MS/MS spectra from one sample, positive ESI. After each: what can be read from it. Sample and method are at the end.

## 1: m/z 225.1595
193.1325 999 C11H17N2O+ (CH4O lost)
225.1601 813 C12H21N2O2+ (precursor)
137.0704 368 C7H9N2O+ (C5H12O lost)
179.1177 274 C10H15N2O+ (C2H6O lost)
208.1575 109 C12H20N2O+•
137.1083 97
148.1115 92 C10H14N+ (C2H7NO2 lost)
180.1345 89
197.1321 87
165.1010 86 C9H13N2O+ (C3H8O lost)
Result: The ion is C12H21N2O2+. Class: Diazines. Observed at 12.7 min.

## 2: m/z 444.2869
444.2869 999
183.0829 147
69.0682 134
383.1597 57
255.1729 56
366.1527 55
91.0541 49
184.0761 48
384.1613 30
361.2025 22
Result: Unknown. Observed at 12.8 min.

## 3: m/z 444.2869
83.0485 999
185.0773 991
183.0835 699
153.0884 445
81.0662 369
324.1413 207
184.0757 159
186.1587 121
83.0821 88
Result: Unassigned. Observed at 12.8 min.

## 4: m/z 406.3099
130.0647 999 C9H8N+
406.3098 679 C28H40NO+ (precursor)
388.2993 611 C28H38N+ (H2O lost)
306.2224 599 C22H28N+
158.0953 262 C11H12N+
83.0848 146 C6H11+
350.2466 145 C24H32NO+ (C4H8 lost)
95.0848 109 C7H11+
271.2408 90 C20H31+
109.1000 87 C8H13+
Result: Ion C28H40NO+, likely [M+H]+ of C28H39NO; structure open. Observed at 12.8 min.
Structure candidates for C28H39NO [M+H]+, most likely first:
Nominine, C=C1CCC2(C)C(C)CCC(O)C2(CCC=C(C)C)C1Cc1c[nH]c2ccccc12 (7%)
Aflavinine, CC(C)C1=C(c2c[nH]c3ccccc23)C2C(C)CCC3(C)C(C)CCC(O)C23CC1 (3%)
other (90%)

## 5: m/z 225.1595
193.1331 999 C11H17N2O+ (CH4O lost)
225.1600 575 C12H21N2O2+ (precursor)
137.0706 435 C7H9N2O+ (C5H12O lost)
207.1493 182 C12H19N2O+ (H2O lost)
166.1084 178
165.1019 144 C9H13N2O+ (C3H8O lost)
208.1569 131 C12H20N2O+•
179.1174 127 C10H15N2O+ (C2H6O lost)
179.1529 127 C11H19N2+ (CH2O2 lost)
99.9684 119
Result: The ion is C12H21N2O2+. Class: Diazines. Observed at 12.8 min.

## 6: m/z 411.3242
411.3256 999 C28H43O2+ (precursor)
393.3148 500 C28H41O+ (H2O lost)
69.0693 225 C5H9+
259.2065 177 C18H27O+
269.1878 143
125.1319 128 C9H17+
375.3052 106 C28H39+ (2 H2O lost)
285.1848 87 C19H25O2+
287.2014 86 C19H27O2+
383.3285 81 C27H43O+ (CO lost)
Result: The ion is C28H43O2+. Observed at 12.9 min.
Structure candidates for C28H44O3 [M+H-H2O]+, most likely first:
3beta,5alpha-dihydroxyergosta-7,22-dien-6-one, CC(C)C(C)C=CC(C)C1CCC2C3=CC(=O)C4(O)CC(O)CCC4(C)C3CCC21C (30%)
other (70%)

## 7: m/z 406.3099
406.3106 999 C28H40NO+ (precursor)
388.2993 292 C28H38N+ (H2O lost)
130.0647 105 C9H8N+
306.2220 61 C22H28N+
350.2468 56 C24H32NO+ (C4H8 lost)
158.0961 30 C11H12N+
160.1117 15 C11H14N+
271.2410 15 C20H31+
198.1275 14 C14H16N+
322.2528 14 C23H32N+ (C5H8O lost)
Result: Ion C28H40NO+, likely [M+H]+ of C28H39NO; structure open. Observed at 12.9 min.
Structure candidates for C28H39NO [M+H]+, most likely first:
Nominine, C=C1CCC2(C)C(C)CCC(O)C2(CCC=C(C)C)C1Cc1c[nH]c2ccccc12 (7%)
Aflavinine, CC(C)C1=C(c2c[nH]c3ccccc23)C2C(C)CCC3(C)C(C)CCC(O)C23CC1 (3%)
other (90%)

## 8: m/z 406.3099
130.0648 999 C9H8N+
406.3094 540 C28H40NO+ (precursor)
388.2993 537 C28H38N+ (H2O lost)
306.2206 474 C22H28N+
158.0956 143 C11H12N+
118.0646 133 C8H8N+
350.2471 123 C24H32NO+ (C4H8 lost)
106.0643 109 C7H8N+
257.2254 107 C19H29+
175.1473 84 C13H19+
Result: Ion C28H40NO+, likely [M+H]+ of C28H39NO; structure open. Observed at 12.9 min.
Structure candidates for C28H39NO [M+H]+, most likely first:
Nominine, C=C1CCC2(C)C(C)CCC(O)C2(CCC=C(C)C)C1Cc1c[nH]c2ccccc12 (7%)
Aflavinine, CC(C)C1=C(c2c[nH]c3ccccc23)C2C(C)CCC3(C)C(C)CCC(O)C23CC1 (3%)
other (90%)

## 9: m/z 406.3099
406.3109 999 C28H40NO+ (precursor)
388.2996 283 C28H38N+ (H2O lost)
130.0651 119 C9H8N+
306.2223 76 C22H28N+
350.2484 60 C24H32NO+ (C4H8 lost)
158.0959 59 C11H12N+
322.2531 26 C23H32N+ (C5H8O lost)
257.2272 24 C19H29+
160.1109 19 C11H14N+
289.2510 18 C20H33O+
Result: Ion C28H40NO+, likely [M+H]+ of C28H39NO; structure open. Observed at 12.9 min.
Structure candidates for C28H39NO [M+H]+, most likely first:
Nominine, C=C1CCC2(C)C(C)CCC(O)C2(CCC=C(C)C)C1Cc1c[nH]c2ccccc12 (7%)
Aflavinine, CC(C)C1=C(c2c[nH]c3ccccc23)C2C(C)CCC3(C)C(C)CCC(O)C23CC1 (3%)
other (90%)

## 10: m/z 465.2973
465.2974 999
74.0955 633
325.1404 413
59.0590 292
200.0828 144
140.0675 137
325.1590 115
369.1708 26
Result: Unassigned. Observed at 12.9 min.

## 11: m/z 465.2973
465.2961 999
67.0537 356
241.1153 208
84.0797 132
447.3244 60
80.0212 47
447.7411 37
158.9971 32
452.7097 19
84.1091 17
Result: No confident match or formula. Observed at 12.9 min.

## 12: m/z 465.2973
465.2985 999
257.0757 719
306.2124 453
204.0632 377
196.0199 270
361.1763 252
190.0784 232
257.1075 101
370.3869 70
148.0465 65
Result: Unassigned. Observed at 13.0 min.

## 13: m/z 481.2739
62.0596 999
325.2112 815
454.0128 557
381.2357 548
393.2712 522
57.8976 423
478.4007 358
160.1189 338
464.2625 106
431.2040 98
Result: No annotation. Observed at 13.0 min.

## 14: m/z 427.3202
427.3199 999 C28H43O3+ (precursor)
285.1849 225 C19H25O2+
409.3112 217 C28H41O2+ (H2O lost)
99.0797 88 C6H11O+
125.1327 76 C9H17+
251.1440 72
391.2981 64 C28H39O+ (2 H2O lost)
155.0710 61
221.1539 55 C14H21O2+
235.1693 50 C15H23O2+
Result: The ion is C28H43O3+. Class: Steroids and steroid derivatives. Observed at 13.0 min.

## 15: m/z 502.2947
198.1278 999 C14H16N+
444.2535 465 C29H34NO3+ (C3H6O lost)
502.2953 415 C32H40NO4+ (precursor)
426.2422 110 C29H32NO2+ (C3H8O2 lost)
487.2674 70
484.2845 64 C32H38NO3+ (H2O lost)
376.1909 55 C24H26NO3+
130.0644 50 C9H8N+
Result: Ion C32H40NO4+, likely [M+H]+ of C32H39NO4; structure open. Class: Naphthopyrans. Observed at 13.0 min.
Structure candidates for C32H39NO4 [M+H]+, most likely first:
C=CC(C)(C)c1cccc2[nH]c3c(c12)CC1CCC2(O)C4=CC(=O)C5OC4(CCC2(C)C31C)OC5(C)C (28%)
beta-Aflatrem, C=CC(C)(C)c1ccc2[nH]c3c(c2c1)CC1CCC2(O)C4=CC(=O)C5OC4(CCC2(C)C31C)OC5(C)C (18%)
Paspalitrem A, CC(C)=CCc1ccc2[nH]c3c(c2c1)CC1CCC2(O)C4=CC(=O)C5OC4(CCC2(C)C31C)OC5(C)C (13%)
other (41%)

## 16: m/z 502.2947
198.1277 999 C14H16N+
156.0802 165 C11H10N+
130.0651 144 C9H8N+
183.1038 130 C13H13N+•
169.0880 127 C12H11N+•
168.0801 114 C12H10N+
444.2546 55 C29H34NO3+ (C3H6O lost)
196.1113 52 C14H14N+
69.0694 48 C5H9+
170.0957 48 C12H12N+
Result: Ion C32H40NO4+, likely [M+H]+ of C32H39NO4; structure open. Class: Naphthopyrans. Observed at 13.0 min.
Structure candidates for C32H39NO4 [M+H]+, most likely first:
C=CC(C)(C)c1cccc2[nH]c3c(c12)CC1CCC2(O)C4=CC(=O)C5OC4(CCC2(C)C31C)OC5(C)C (30%)
beta-Aflatrem, C=CC(C)(C)c1ccc2[nH]c3c(c2c1)CC1CCC2(O)C4=CC(=O)C5OC4(CCC2(C)C31C)OC5(C)C (19%)
other (51%)

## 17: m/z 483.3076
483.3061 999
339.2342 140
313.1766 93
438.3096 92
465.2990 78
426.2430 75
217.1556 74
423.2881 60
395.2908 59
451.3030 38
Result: No annotation. Observed at 13.0 min.

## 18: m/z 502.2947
198.1281 999 C14H16N+
502.2951 503 C32H40NO4+ (precursor)
444.2541 380 C29H34NO3+ (C3H6O lost)
426.2427 125 C29H32NO2+ (C3H8O2 lost)
487.2661 88
484.2850 73 C32H38NO3+ (H2O lost)
Result: Ion C32H40NO4+, likely [M+H]+ of C32H39NO4; structure open. Class: Naphthopyrans. Observed at 13.1 min.
Structure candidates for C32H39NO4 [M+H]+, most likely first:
C=CC(C)(C)c1cccc2[nH]c3c(c12)CC1CCC2(O)C4=CC(=O)C5OC4(CCC2(C)C31C)OC5(C)C (28%)
beta-Aflatrem, C=CC(C)(C)c1ccc2[nH]c3c(c2c1)CC1CCC2(O)C4=CC(=O)C5OC4(CCC2(C)C31C)OC5(C)C (18%)
Paspalitrem A, CC(C)=CCc1ccc2[nH]c3c(c2c1)CC1CCC2(O)C4=CC(=O)C5OC4(CCC2(C)C31C)OC5(C)C (13%)
other (41%)

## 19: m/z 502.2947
198.1278 999 C14H16N+
169.0881 215 C12H11N+•
156.0808 200 C11H10N+
183.1036 191 C13H13N+•
130.0649 165 C9H8N+
444.2534 83 C29H34NO3+ (C3H6O lost)
196.1116 81 C14H14N+
154.0647 72 C11H8N+
69.0695 69 C5H9+
168.0796 63 C12H10N+
Result: Ion C32H40NO4+, likely [M+H]+ of C32H39NO4; structure open. Class: Naphthopyrans. Observed at 13.1 min.
Structure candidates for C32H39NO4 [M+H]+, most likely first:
C=CC(C)(C)c1cccc2[nH]c3c(c12)CC1CCC2(O)C4=CC(=O)C5OC4(CCC2(C)C31C)OC5(C)C (30%)
beta-Aflatrem, C=CC(C)(C)c1ccc2[nH]c3c(c2c1)CC1CCC2(O)C4=CC(=O)C5OC4(CCC2(C)C31C)OC5(C)C (19%)
other (51%)

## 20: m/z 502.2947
198.1278 999 C14H16N+
444.2539 489 C29H34NO3+ (C3H6O lost)
502.2948 416 C32H40NO4+ (precursor)
426.2436 126 C29H32NO2+ (C3H8O2 lost)
484.2846 85 C32H38NO3+ (H2O lost)
412.2250 69 C28H30NO2+ (C4H10O2 lost)
199.1306 52
376.1910 49 C24H26NO3+
69.0695 43 C5H9+
Result: Ion C32H40NO4+, likely [M+H]+ of C32H39NO4; structure open. Class: Naphthopyrans. Observed at 13.1 min.
Structure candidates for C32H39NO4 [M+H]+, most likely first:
C=CC(C)(C)c1cccc2[nH]c3c(c12)CC1CCC2(O)C4=CC(=O)C5OC4(CCC2(C)C31C)OC5(C)C (28%)
beta-Aflatrem, C=CC(C)(C)c1ccc2[nH]c3c(c2c1)CC1CCC2(O)C4=CC(=O)C5OC4(CCC2(C)C31C)OC5(C)C (18%)
Paspalitrem A, CC(C)=CCc1ccc2[nH]c3c(c2c1)CC1CCC2(O)C4=CC(=O)C5OC4(CCC2(C)C31C)OC5(C)C (13%)
other (41%)

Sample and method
Source: Aspergillus section Flavi
Acquired on: Agilent Quadrupole Time-of-Flight LC/MS
Material: agar culture plugs
Medium: Czapek yeast agar (CYA)
Extract: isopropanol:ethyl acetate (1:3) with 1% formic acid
Time: 7 days
Title: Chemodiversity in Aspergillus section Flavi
